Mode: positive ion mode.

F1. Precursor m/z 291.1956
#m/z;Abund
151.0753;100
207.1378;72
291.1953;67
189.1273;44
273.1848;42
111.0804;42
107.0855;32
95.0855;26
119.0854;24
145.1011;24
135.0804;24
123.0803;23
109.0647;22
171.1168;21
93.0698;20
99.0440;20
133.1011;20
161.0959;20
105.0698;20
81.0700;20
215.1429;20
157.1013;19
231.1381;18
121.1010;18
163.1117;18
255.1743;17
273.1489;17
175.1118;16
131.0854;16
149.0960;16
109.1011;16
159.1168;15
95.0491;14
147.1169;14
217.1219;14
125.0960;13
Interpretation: Ion formula C18H27O3+; adduct and structure open. Eluted at 8.4 min.
Peak formulas, by exact mass: 291.1953 precursor | 273.1848 C18H25O2+ (loss of H2O) | 255.1743 C18H23O+ (loss of 2 H2O) | 231.1381 C15H19O2+ (loss of C3H8O) | 217.1219 C14H17O2+ (loss of C4H10O) | 215.1429 C15H19O+ (loss of C3H8O2) | 207.1378 C13H19O2+ (loss of C5H8O) | 189.1273 C13H17O+ | 175.1118 C12H15O+ | 171.1168 C13H15+ | 163.1117 C11H15O+ | 161.0959 C11H13O+ | 159.1168 C12H15+ | 157.1013 C12H13+ | 151.0753 C9H11O2+ | 149.0960 C10H13O+ | 147.1169 C11H15+ | 145.1011 C11H13+ | 135.0804 C9H11O+ | 133.1011 C10H13+ | 131.0854 C10H11+ | 125.0960 C8H13O+ | 123.0803 C8H11O+ | 119.0854 C9H11+ | 111.0804 C7H11O+ | 109.1011 C8H13+ | 109.0647 C7H9O+ | 107.0855 C8H11+ | 105.0698 C8H9+ | 99.0440 C5H7O2+ | 95.0855 C7H11+ | 95.0491 C6H7O+ | 93.0698 C7H9+ | 81.0700 C6H9+

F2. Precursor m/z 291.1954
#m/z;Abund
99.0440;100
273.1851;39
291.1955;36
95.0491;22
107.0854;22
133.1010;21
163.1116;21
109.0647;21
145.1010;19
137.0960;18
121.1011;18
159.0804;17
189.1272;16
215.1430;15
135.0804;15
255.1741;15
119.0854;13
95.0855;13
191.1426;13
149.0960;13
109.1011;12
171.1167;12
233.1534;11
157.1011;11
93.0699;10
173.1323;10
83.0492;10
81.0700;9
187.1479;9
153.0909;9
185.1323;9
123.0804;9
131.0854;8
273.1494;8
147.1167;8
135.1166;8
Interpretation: Ion formula C18H27O3+; adduct and structure open. Eluted at 8.5 min.
Peak formulas, by exact mass: 291.1955 precursor | 273.1851 C18H25O2+ (loss of H2O) | 255.1741 C18H23O+ (loss of 2 H2O) | 233.1534 C15H21O2+ (loss of C3H6O) | 215.1430 C15H19O+ (loss of C3H8O2) | 191.1426 C13H19O+ | 189.1272 C13H17O+ | 187.1479 C14H19+ | 185.1323 C14H17+ | 173.1323 C13H17+ | 171.1167 C13H15+ | 163.1116 C11H15O+ | 159.0804 C11H11O+ | 157.1011 C12H13+ | 153.0909 C9H13O2+ | 149.0960 C10H13O+ | 147.1167 C11H15+ | 145.1010 C11H13+ | 137.0960 C9H13O+ | 135.1166 C10H15+ | 135.0804 C9H11O+ | 133.1010 C10H13+ | 131.0854 C10H11+ | 123.0804 C8H11O+ | 119.0854 C9H11+ | 109.1011 C8H13+ | 109.0647 C7H9O+ | 107.0854 C8H11+ | 99.0440 C5H7O2+ | 95.0855 C7H11+ | 95.0491 C6H7O+ | 93.0699 C7H9+ | 83.0492 C5H7O+ | 81.0700 C6H9+

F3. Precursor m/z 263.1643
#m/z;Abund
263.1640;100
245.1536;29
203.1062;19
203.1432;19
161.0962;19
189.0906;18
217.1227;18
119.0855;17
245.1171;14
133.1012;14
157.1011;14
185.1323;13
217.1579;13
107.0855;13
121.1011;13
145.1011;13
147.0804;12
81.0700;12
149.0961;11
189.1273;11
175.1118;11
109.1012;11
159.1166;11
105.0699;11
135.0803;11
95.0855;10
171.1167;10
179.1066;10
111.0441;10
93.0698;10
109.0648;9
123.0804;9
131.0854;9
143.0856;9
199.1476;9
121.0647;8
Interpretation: Ion formula C16H23O3+; adduct and structure open. Eluted at 8.5 min.
Peak formulas, by exact mass: 263.1640 precursor | 245.1536 C16H21O2+ (loss of H2O) | 217.1579 C15H21O+ (loss of CH2O2) | 217.1227 C14H17O2+ (loss of C2H6O) | 203.1432 C14H19O+ (loss of C2H4O2) | 203.1062 C13H15O2+ (loss of C3H8O) | 199.1476 C15H19+ (loss of CH2O2 + H2O) | 189.1273 C13H17O+ (loss of C3H6O2) | 189.0906 C12H13O2+ (loss of C4H10O) | 185.1323 C14H17+ (loss of C2H6O3) | 179.1066 C11H15O2+ (loss of C5H8O) | 175.1118 C12H15O+ (loss of C4H8O2) | 171.1167 C13H15+ (loss of C3H8O3) | 161.0962 C11H13O+ | 159.1166 C12H15+ | 157.1011 C12H13+ | 149.0961 C10H13O+ | 147.0804 C10H11O+ | 145.1011 C11H13+ | 143.0856 C11H11+ | 135.0803 C9H11O+ | 133.1012 C10H13+ | 131.0854 C10H11+ | 123.0804 C8H11O+ | 121.0647 C8H9O+ | 119.0855 C9H11+ | 111.0441 C6H7O2+ | 109.1012 C8H13+ | 109.0648 C7H9O+ | 107.0855 C8H11+ | 105.0699 C8H9+ | 95.0855 C7H11+ | 93.0698 C7H9+ | 81.0700 C6H9+

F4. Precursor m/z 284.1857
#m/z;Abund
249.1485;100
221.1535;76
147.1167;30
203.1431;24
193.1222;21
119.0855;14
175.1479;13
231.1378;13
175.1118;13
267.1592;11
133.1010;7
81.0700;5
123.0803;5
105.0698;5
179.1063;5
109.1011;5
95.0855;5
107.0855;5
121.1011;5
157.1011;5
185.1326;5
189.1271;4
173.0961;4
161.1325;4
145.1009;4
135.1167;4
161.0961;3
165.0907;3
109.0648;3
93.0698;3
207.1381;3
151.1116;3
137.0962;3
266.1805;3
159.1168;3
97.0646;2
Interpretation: Ion formula C15H26NO4+; adduct and structure open. Eluted at 8.5 min.
Peak formulas, by exact mass: 267.1592 C15H23O4+ (loss of NH3) | 249.1485 C15H21O3+ (loss of H2O + NH3) | 231.1378 C15H19O2+ (loss of 2 H2O + NH3) | 221.1535 C14H21O2+ (loss of CH5NO2) | 203.1431 C14H19O+ (loss of CH7NO3) | 193.1222 C12H17O2+ (loss of C3H9NO2) | 189.1271 C13H17O+ (loss of C2H9NO3) | 185.1326 C14H17+ (loss of CH9NO4) | 179.1063 C11H15O2+ | 175.1479 C13H19+ | 175.1118 C12H15O+ | 157.1011 C12H13+ | 147.1167 C11H15+ | 133.1010 C10H13+ | 123.0803 C8H11O+ | 119.0855 C9H11+ | 109.1011 C8H13+ | 107.0855 C8H11+ | 105.0698 C8H9+ | 95.0855 C7H11+ | 81.0700 C6H9+

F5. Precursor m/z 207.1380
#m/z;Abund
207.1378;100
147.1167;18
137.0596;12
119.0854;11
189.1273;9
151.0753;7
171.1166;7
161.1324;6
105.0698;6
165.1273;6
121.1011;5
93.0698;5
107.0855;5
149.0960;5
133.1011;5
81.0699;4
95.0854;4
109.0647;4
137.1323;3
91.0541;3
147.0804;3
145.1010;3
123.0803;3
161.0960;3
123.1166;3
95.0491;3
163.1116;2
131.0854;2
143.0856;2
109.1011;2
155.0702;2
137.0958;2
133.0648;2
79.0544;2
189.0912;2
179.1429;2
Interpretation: Ion formula C13H19O2+; adduct and structure open. Eluted at 8.6 min.
Peak formulas, by exact mass: 207.1378 precursor | 189.1273 C13H17O+ (loss of H2O) | 179.1429 C12H19O+ (loss of CO) | 171.1166 C13H15+ (loss of 2 H2O) | 165.1273 C11H17O+ (loss of C2H2O) | 163.1116 C11H15O+ (loss of C2H4O) | 161.1324 C12H17+ (loss of CH2O2) | 161.0960 C11H13O+ (loss of C2H6O) | 151.0753 C9H11O2+ (loss of C4H8) | 149.0960 C10H13O+ (loss of C3H6O) | 147.1167 C11H15+ (loss of C2H4O2) | 147.0804 C10H11O+ (loss of C3H8O) | 145.1010 C11H13+ (loss of C2H6O2) | 143.0856 C11H11+ (loss of C2H8O2) | 137.1323 C10H17+ (loss of C3H2O2) | 137.0958 C9H13O+ (loss of C4H6O) | 137.0596 C8H9O2+ (loss of C5H10) | 133.1011 C10H13+ (loss of C3H6O2) | 133.0648 C9H9O+ (loss of C4H10O) | 131.0854 C10H11+ (loss of C3H8O2) | 123.1166 C9H15+ (loss of C4H4O2) | 123.0803 C8H11O+ (loss of C5H8O) | 119.0854 C9H11+ (loss of C4H8O2) | 109.1011 C8H13+ (loss of C5H6O2) | 109.0647 C7H9O+ (loss of C6H10O) | 107.0855 C8H11+ | 105.0698 C8H9+ | 95.0854 C7H11+ | 95.0491 C6H7O+ | 93.0698 C7H9+ | 91.0541 C7H7+ | 81.0699 C6H9+ | 79.0544 C6H7+

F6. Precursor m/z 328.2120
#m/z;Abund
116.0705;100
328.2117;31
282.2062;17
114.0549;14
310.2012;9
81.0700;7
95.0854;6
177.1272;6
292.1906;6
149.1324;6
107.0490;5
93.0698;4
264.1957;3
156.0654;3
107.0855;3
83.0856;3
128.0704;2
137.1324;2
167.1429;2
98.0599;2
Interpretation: Ion formula C17H30NO5+; adduct and structure open. Eluted at 8.4 min.
Peak formulas, by exact mass: 328.2117 precursor | 310.2012 C17H28NO4+ (loss of H2O) | 292.1906 C17H26NO3+ (loss of 2 H2O) | 282.2062 C16H28NO3+ (loss of CH2O2) | 177.1272 C12H17O+ | 149.1324 C11H17+ | 116.0705 C5H10NO2+ | 114.0549 C5H8NO2+ | 107.0490 C7H7O+ | 95.0854 C7H11+ | 81.0700 C6H9+

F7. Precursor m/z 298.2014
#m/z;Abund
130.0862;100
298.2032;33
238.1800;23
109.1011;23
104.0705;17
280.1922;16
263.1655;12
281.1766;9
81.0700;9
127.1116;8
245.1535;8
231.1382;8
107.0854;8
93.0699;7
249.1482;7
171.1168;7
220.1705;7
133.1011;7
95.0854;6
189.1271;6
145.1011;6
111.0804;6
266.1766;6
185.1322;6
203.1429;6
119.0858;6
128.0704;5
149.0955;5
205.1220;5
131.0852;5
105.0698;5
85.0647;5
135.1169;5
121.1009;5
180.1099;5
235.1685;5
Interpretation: Ion formula C16H28NO4+; adduct and structure open. Eluted at 8.7 min.
Peak formulas, by exact mass: 298.2032 precursor | 249.1482 C15H21O3+ (loss of CH7NO) | 245.1535 C16H21O2+ (loss of 2 H2O + NH3) | 238.1800 C14H24NO2+ (loss of C2H4O2) | 235.1685 C15H23O2+ (loss of CH5NO2) | 231.1382 C15H19O2+ (loss of CH9NO2) | 220.1705 C14H22NO+ (loss of C2H6O3) | 205.1220 C13H17O2+ (loss of C3H11NO2) | 203.1429 C14H19O+ (loss of C2H9NO3) | 189.1271 C13H17O+ | 185.1322 C14H17+ | 171.1168 C13H15+ | 149.0955 C10H13O+ | 145.1011 C11H13+ | 135.1169 C10H15+ | 133.1011 C10H13+ | 131.0852 C10H11+ | 130.0862 C6H12NO2+ | 128.0704 C6H10NO2+ | 127.1116 C8H15O+ | 119.0858 C9H11+ | 111.0804 C7H11O+ | 109.1011 C8H13+ | 107.0854 C8H11+ | 105.0698 C8H9+ | 104.0705 C4H10NO2+ | 95.0854 C7H11+ | 93.0699 C7H9+ | 85.0647 C5H9O+ | 81.0700 C6H9+

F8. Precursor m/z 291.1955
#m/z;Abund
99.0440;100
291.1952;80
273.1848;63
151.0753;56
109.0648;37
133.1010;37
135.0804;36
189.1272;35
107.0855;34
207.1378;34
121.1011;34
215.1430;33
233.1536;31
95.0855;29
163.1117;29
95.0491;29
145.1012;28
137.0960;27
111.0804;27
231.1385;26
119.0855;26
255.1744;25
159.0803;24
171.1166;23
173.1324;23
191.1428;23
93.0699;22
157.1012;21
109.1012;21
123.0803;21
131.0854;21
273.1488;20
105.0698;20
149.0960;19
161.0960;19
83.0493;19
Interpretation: Ion formula C18H27O3+; adduct and structure open. Eluted at 8.6 min.
Peak formulas, by exact mass: 291.1952 precursor | 273.1848 C18H25O2+ (loss of H2O) | 255.1744 C18H23O+ (loss of 2 H2O) | 233.1536 C15H21O2+ (loss of C3H6O) | 231.1385 C15H19O2+ (loss of C3H8O) | 215.1430 C15H19O+ (loss of C3H8O2) | 207.1378 C13H19O2+ (loss of C5H8O) | 191.1428 C13H19O+ | 189.1272 C13H17O+ | 173.1324 C13H17+ | 171.1166 C13H15+ | 163.1117 C11H15O+ | 161.0960 C11H13O+ | 159.0803 C11H11O+ | 157.1012 C12H13+ | 151.0753 C9H11O2+ | 149.0960 C10H13O+ | 145.1012 C11H13+ | 137.0960 C9H13O+ | 135.0804 C9H11O+ | 133.1010 C10H13+ | 131.0854 C10H11+ | 123.0803 C8H11O+ | 119.0855 C9H11+ | 111.0804 C7H11O+ | 109.1012 C8H13+ | 109.0648 C7H9O+ | 107.0855 C8H11+ | 105.0698 C8H9+ | 99.0440 C5H7O2+ | 95.0855 C7H11+ | 95.0491 C6H7O+ | 93.0699 C7H9+ | 83.0493 C5H7O+

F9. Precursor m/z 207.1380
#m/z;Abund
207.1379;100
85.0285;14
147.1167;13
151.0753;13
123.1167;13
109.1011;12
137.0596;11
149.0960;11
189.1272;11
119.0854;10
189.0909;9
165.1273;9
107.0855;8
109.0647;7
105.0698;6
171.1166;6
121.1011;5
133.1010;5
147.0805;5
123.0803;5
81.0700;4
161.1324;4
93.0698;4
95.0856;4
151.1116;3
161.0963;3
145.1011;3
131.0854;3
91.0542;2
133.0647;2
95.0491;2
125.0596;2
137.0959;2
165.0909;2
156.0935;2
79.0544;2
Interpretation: Ion formula C13H19O2+; adduct and structure open. Eluted at 8.5 min.
Peak formulas, by exact mass: 207.1379 precursor | 189.1272 C13H17O+ (loss of H2O) | 171.1166 C13H15+ (loss of 2 H2O) | 165.1273 C11H17O+ (loss of C2H2O) | 165.0909 C10H13O2+ (loss of C3H6) | 161.1324 C12H17+ (loss of CH2O2) | 161.0963 C11H13O+ (loss of C2H6O) | 156.0935 C12H12+• | 151.1116 C10H15O+ (loss of C3H4O) | 151.0753 C9H11O2+ (loss of C4H8) | 149.0960 C10H13O+ (loss of C3H6O) | 147.1167 C11H15+ (loss of C2H4O2) | 147.0805 C10H11O+ (loss of C3H8O) | 145.1011 C11H13+ (loss of C2H6O2) | 137.0959 C9H13O+ (loss of C4H6O) | 137.0596 C8H9O2+ (loss of C5H10) | 133.1010 C10H13+ (loss of C3H6O2) | 133.0647 C9H9O+ (loss of C4H10O) | 131.0854 C10H11+ (loss of C3H8O2) | 125.0596 C7H9O2+ (loss of C6H10) | 123.1167 C9H15+ (loss of C4H4O2) | 123.0803 C8H11O+ (loss of C5H8O) | 119.0854 C9H11+ (loss of C4H8O2) | 109.1011 C8H13+ (loss of C5H6O2) | 109.0647 C7H9O+ (loss of C6H10O) | 107.0855 C8H11+ | 105.0698 C8H9+ | 95.0856 C7H11+ | 95.0491 C6H7O+ | 93.0698 C7H9+ | 91.0542 C7H7+ | 85.0285 C4H5O2+ | 81.0700 C6H9+ | 79.0544 C6H7+

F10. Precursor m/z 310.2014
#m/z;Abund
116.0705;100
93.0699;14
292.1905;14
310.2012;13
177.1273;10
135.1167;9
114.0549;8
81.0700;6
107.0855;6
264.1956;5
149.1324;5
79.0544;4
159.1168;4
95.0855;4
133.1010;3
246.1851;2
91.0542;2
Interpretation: Ion formula C17H28NO4+; adduct and structure open. Likely class: Carboxylic acids and derivatives. Eluted at 8.5 min.
Peak formulas, by exact mass: 310.2012 precursor | 292.1905 C17H26NO3+ (loss of H2O) | 264.1956 C16H26NO2+ (loss of CH2O2) | 177.1273 C12H17O+ | 159.1168 C12H15+ | 149.1324 C11H17+ | 135.1167 C10H15+ | 116.0705 C5H10NO2+ | 114.0549 C5H8NO2+ | 107.0855 C8H11+ | 93.0699 C7H9+ | 81.0700 C6H9+ | 79.0544 C6H7+

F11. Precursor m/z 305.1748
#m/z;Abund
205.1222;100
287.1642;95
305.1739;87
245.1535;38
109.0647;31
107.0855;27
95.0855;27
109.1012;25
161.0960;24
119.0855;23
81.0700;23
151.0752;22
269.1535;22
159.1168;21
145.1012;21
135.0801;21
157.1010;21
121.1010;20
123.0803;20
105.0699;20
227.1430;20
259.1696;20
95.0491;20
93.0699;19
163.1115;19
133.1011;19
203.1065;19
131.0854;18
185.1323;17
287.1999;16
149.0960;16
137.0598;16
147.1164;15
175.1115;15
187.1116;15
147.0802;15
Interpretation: Ion formula C18H25O4+; adduct and structure open. Eluted at 8.4 min.
Peak formulas, by exact mass: 305.1739 precursor | 287.1642 C18H23O3+ (loss of H2O) | 269.1535 C18H21O2+ (loss of 2 H2O) | 259.1696 C17H23O2+ (loss of CH2O2) | 245.1535 C16H21O2+ (loss of C2H4O2) | 227.1430 C16H19O+ (loss of C2H6O3) | 205.1222 C13H17O2+ | 203.1065 C13H15O2+ | 187.1116 C13H15O+ | 185.1323 C14H17+ | 175.1115 C12H15O+ | 163.1115 C11H15O+ | 161.0960 C11H13O+ | 159.1168 C12H15+ | 157.1010 C12H13+ | 151.0752 C9H11O2+ | 149.0960 C10H13O+ | 147.1164 C11H15+ | 147.0802 C10H11O+ | 145.1012 C11H13+ | 137.0598 C8H9O2+ | 135.0801 C9H11O+ | 133.1011 C10H13+ | 131.0854 C10H11+ | 123.0803 C8H11O+ | 119.0855 C9H11+ | 109.1012 C8H13+ | 109.0647 C7H9O+ | 107.0855 C8H11+ | 105.0699 C8H9+ | 95.0855 C7H11+ | 95.0491 C6H7O+ | 93.0699 C7H9+ | 81.0700 C6H9+

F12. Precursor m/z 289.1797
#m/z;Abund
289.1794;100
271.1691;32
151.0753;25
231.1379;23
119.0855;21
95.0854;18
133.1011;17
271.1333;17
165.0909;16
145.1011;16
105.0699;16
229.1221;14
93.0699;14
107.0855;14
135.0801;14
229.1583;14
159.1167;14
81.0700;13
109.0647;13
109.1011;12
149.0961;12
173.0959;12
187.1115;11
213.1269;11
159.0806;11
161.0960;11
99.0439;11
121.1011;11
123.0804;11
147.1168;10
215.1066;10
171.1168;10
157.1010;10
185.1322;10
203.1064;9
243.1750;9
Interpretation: Ion formula C18H25O3+; adduct and structure open. Eluted at 8.6 min.
Peak formulas, by exact mass: 289.1794 precursor | 271.1691 C18H23O2+ (loss of H2O) | 243.1750 C17H23O+ (loss of CH2O2) | 231.1379 C15H19O2+ (loss of C3H6O) | 229.1583 C16H21O+ (loss of C2H4O2) | 229.1221 C15H17O2+ (loss of C3H8O) | 215.1066 C14H15O2+ (loss of C4H10O) | 213.1269 C15H17O+ (loss of C3H8O2) | 203.1064 C13H15O2+ (loss of C5H10O) | 187.1115 C13H15O+ | 185.1322 C14H17+ | 173.0959 C12H13O+ | 171.1168 C13H15+ | 165.0909 C10H13O2+ | 161.0960 C11H13O+ | 159.1167 C12H15+ | 159.0806 C11H11O+ | 157.1010 C12H13+ | 151.0753 C9H11O2+ | 149.0961 C10H13O+ | 147.1168 C11H15+ | 145.1011 C11H13+ | 135.0801 C9H11O+ | 133.1011 C10H13+ | 123.0804 C8H11O+ | 119.0855 C9H11+ | 109.1011 C8H13+ | 109.0647 C7H9O+ | 107.0855 C8H11+ | 105.0699 C8H9+ | 99.0439 C5H7O2+ | 95.0854 C7H11+ | 93.0699 C7H9+ | 81.0700 C6H9+

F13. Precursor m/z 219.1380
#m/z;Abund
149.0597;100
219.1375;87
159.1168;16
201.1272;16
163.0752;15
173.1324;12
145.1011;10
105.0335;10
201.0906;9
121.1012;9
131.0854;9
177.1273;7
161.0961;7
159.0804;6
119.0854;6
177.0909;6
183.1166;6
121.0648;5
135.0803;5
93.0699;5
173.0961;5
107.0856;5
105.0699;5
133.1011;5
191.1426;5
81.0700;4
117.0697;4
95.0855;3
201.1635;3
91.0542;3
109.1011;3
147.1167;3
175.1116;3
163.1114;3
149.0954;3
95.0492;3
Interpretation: Ion formula C14H19O2+; adduct and structure open. Eluted at 8.5 min.
Peak formulas, by exact mass: 219.1375 precursor | 201.1272 C14H17O+ (loss of H2O) | 191.1426 C13H19O+ (loss of CO) | 183.1166 C14H15+ (loss of 2 H2O) | 177.1273 C12H17O+ (loss of C2H2O) | 177.0909 C11H13O2+ (loss of C3H6) | 173.1324 C13H17+ (loss of CH2O2) | 173.0961 C12H13O+ (loss of C2H6O) | 163.0752 C10H11O2+ (loss of C4H8) | 161.0961 C11H13O+ (loss of C3H6O) | 159.1168 C12H15+ (loss of C2H4O2) | 159.0804 C11H11O+ (loss of C3H8O) | 149.0597 C9H9O2+ (loss of C5H10) | 145.1011 C11H13+ (loss of C3H6O2) | 135.0803 C9H11O+ (loss of C5H8O) | 133.1011 C10H13+ (loss of C4H6O2) | 131.0854 C10H11+ (loss of C4H8O2) | 121.0648 C8H9O+ (loss of C6H10O) | 119.0854 C9H11+ | 107.0856 C8H11+ | 105.0699 C8H9+ | 105.0335 C7H5O+ | 93.0699 C7H9+

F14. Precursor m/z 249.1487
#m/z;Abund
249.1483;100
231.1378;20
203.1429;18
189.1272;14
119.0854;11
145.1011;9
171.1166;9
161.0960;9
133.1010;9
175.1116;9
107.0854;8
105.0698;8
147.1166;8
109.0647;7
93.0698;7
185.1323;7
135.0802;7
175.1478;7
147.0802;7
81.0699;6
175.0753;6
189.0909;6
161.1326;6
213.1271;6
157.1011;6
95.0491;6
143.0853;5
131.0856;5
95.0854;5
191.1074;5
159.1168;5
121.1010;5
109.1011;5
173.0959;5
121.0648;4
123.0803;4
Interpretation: Ion formula C15H21O3+; adduct and structure open. Likely class: Prenol lipids. Eluted at 8.4 min.
Peak formulas, by exact mass: 249.1483 precursor | 231.1378 C15H19O2+ (loss of H2O) | 213.1271 C15H17O+ (loss of 2 H2O) | 203.1429 C14H19O+ (loss of CH2O2) | 191.1074 C12H15O2+ (loss of C3H6O) | 189.1272 C13H17O+ (loss of C2H4O2) | 189.0909 C12H13O2+ (loss of C3H8O) | 185.1323 C14H17+ (loss of CH2O2 + H2O) | 175.1478 C13H19+ (loss of C2H2O3) | 175.1116 C12H15O+ (loss of C3H6O2) | 175.0753 C11H11O2+ (loss of C4H10O) | 173.0959 C12H13O+ (loss of C3H8O2) | 171.1166 C13H15+ (loss of C2H6O3) | 161.1326 C12H17+ (loss of C3H4O3) | 161.0960 C11H13O+ (loss of C4H8O2) | 159.1168 C12H15+ (loss of C3H6O3) | 157.1011 C12H13+ (loss of C3H8O3) | 147.1166 C11H15+ | 147.0802 C10H11O+ | 145.1011 C11H13+ | 143.0853 C11H11+ | 135.0802 C9H11O+ | 133.1010 C10H13+ | 131.0856 C10H11+ | 123.0803 C8H11O+ | 121.0648 C8H9O+ | 119.0854 C9H11+ | 109.1011 C8H13+ | 109.0647 C7H9O+ | 107.0854 C8H11+ | 105.0698 C8H9+ | 95.0854 C7H11+ | 95.0491 C6H7O+ | 93.0698 C7H9+ | 81.0699 C6H9+

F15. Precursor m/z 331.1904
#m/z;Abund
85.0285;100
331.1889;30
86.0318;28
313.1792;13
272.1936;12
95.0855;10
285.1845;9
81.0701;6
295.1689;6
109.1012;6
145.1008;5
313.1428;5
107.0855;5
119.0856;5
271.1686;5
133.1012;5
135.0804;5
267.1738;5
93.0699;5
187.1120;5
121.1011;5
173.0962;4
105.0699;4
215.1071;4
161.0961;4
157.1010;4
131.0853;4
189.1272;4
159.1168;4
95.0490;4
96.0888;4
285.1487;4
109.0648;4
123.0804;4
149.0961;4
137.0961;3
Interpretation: Ion formula C20H27O4+; adduct and structure open. Eluted at 8.5 min.
Peak formulas, by exact mass: 331.1889 precursor | 313.1792 C20H25O3+ (loss of H2O) | 295.1689 C20H23O2+ (loss of 2 H2O) | 285.1845 C19H25O2+ (loss of CH2O2) | 271.1686 C18H23O2+ (loss of C2H4O2) | 267.1738 C19H23O+ (loss of CH2O2 + H2O) | 215.1071 C14H15O2+ | 187.1120 C13H15O+ | 173.0962 C12H13O+ | 161.0961 C11H13O+ | 145.1008 C11H13+ | 135.0804 C9H11O+ | 133.1012 C10H13+ | 119.0856 C9H11+ | 109.1012 C8H13+ | 107.0855 C8H11+ | 105.0699 C8H9+ | 95.0855 C7H11+ | 93.0699 C7H9+ | 85.0285 C4H5O2+ | 81.0701 C6H9+

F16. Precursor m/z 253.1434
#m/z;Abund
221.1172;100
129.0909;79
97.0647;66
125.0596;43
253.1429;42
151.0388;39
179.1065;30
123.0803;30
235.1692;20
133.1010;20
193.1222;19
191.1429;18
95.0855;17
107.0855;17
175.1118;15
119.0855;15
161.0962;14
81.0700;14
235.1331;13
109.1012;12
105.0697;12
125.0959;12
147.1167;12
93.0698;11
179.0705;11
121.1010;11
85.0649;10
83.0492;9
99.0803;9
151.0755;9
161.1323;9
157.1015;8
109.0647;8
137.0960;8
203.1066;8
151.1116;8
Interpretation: Ion formula C14H21O4+; adduct and structure open. Eluted at 8.6 min.
Peak formulas, by exact mass: 253.1429 precursor | 235.1331 C14H19O3+ (loss of H2O) | 221.1172 C13H17O3+ (loss of CH4O) | 203.1066 C13H15O2+ (loss of CH6O2) | 193.1222 C12H17O2+ (loss of C2H4O2) | 191.1429 C13H19O+ (loss of CH2O3) | 179.1065 C11H15O2+ (loss of C3H6O2) | 179.0705 C10H11O3+ (loss of C4H10O) | 175.1118 C12H15O+ (loss of C2H6O3) | 161.1323 C12H17+ (loss of C2H4O4) | 161.0962 C11H13O+ (loss of C3H8O3) | 157.1015 C12H13+ (loss of C2H8O4) | 151.1116 C10H15O+ | 151.0755 C9H11O2+ | 151.0388 C8H7O3+ | 147.1167 C11H15+ | 137.0960 C9H13O+ | 133.1010 C10H13+ | 129.0909 C7H13O2+ | 125.0959 C8H13O+ | 125.0596 C7H9O2+ | 123.0803 C8H11O+ | 119.0855 C9H11+ | 109.1012 C8H13+ | 109.0647 C7H9O+ | 107.0855 C8H11+ | 105.0697 C8H9+ | 99.0803 C6H11O+ | 97.0647 C6H9O+ | 95.0855 C7H11+ | 93.0698 C7H9+ | 85.0649 C5H9O+ | 83.0492 C5H7O+ | 81.0700 C6H9+

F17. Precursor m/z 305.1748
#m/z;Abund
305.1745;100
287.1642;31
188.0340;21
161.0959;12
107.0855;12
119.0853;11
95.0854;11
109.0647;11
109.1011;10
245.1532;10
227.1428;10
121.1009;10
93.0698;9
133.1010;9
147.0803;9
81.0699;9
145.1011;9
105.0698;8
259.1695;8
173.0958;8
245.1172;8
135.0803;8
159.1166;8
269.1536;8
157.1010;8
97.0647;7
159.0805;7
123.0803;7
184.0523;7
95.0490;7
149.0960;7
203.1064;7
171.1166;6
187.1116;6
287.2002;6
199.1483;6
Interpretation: Ion formula C18H25O4+; adduct and structure open. Eluted at 8.5 min.
Candidates for C18H24O4 [M+H]+, with the chance of each: C=C1CCC(C2CC(=O)OC2=O)C(=O)CCC2C1CC2(C)C 20% | none of these 80%
Peak formulas, by exact mass: 305.1745 precursor | 287.1642 C18H23O3+ (loss of H2O) | 269.1536 C18H21O2+ (loss of 2 H2O) | 259.1695 C17H23O2+ (loss of CH2O2) | 245.1532 C16H21O2+ (loss of C2H4O2) | 245.1172 C15H17O3+ (loss of C3H8O) | 227.1428 C16H19O+ (loss of C2H6O3) | 203.1064 C13H15O2+ | 199.1483 C15H19+ | 187.1116 C13H15O+ | 173.0958 C12H13O+ | 171.1166 C13H15+ | 161.0959 C11H13O+ | 159.1166 C12H15+ | 159.0805 C11H11O+ | 157.1010 C12H13+ | 149.0960 C10H13O+ | 147.0803 C10H11O+ | 145.1011 C11H13+ | 135.0803 C9H11O+ | 133.1010 C10H13+ | 123.0803 C8H11O+ | 119.0853 C9H11+ | 109.1011 C8H13+ | 109.0647 C7H9O+ | 107.0855 C8H11+ | 105.0698 C8H9+ | 97.0647 C6H9O+ | 95.0854 C7H11+ | 95.0490 C6H7O+ | 93.0698 C7H9+ | 81.0699 C6H9+

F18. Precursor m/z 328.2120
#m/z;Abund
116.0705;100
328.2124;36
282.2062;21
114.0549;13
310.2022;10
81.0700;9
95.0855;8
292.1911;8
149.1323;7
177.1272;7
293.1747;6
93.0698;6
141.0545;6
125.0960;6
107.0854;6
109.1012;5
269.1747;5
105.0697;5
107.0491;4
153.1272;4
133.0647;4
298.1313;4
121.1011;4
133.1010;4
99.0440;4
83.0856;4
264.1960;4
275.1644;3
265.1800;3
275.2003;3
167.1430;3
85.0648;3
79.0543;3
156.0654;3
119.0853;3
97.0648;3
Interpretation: Ion formula C17H30NO5+; adduct and structure open. Likely class: Carboxylic acids and derivatives. Eluted at 8.5 min.
Peak formulas, by exact mass: 328.2124 precursor | 293.1747 C17H25O4+ (loss of H2O + NH3) | 292.1911 C17H26NO3+ (loss of 2 H2O) | 282.2062 C16H28NO3+ (loss of CH2O2) | 269.1747 C15H25O4+ (loss of C2H5NO) | 177.1272 C12H17O+ | 153.1272 C10H17O+ | 149.1323 C11H17+ | 141.0545 C7H9O3+ | 133.0647 C9H9O+ | 125.0960 C8H13O+ | 116.0705 C5H10NO2+ | 114.0549 C5H8NO2+ | 109.1012 C8H13+ | 107.0854 C8H11+ | 107.0491 C7H7O+ | 105.0697 C8H9+ | 95.0855 C7H11+ | 93.0698 C7H9+ | 81.0700 C6H9+

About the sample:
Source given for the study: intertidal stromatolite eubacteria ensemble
Instrument: Q Exactive
Run details: material: pool water (dissolved organic matter); setting: stromatolite barrage pool; site: S2; method: C18 reverse phase, positive ESI, Q Exactive
Project: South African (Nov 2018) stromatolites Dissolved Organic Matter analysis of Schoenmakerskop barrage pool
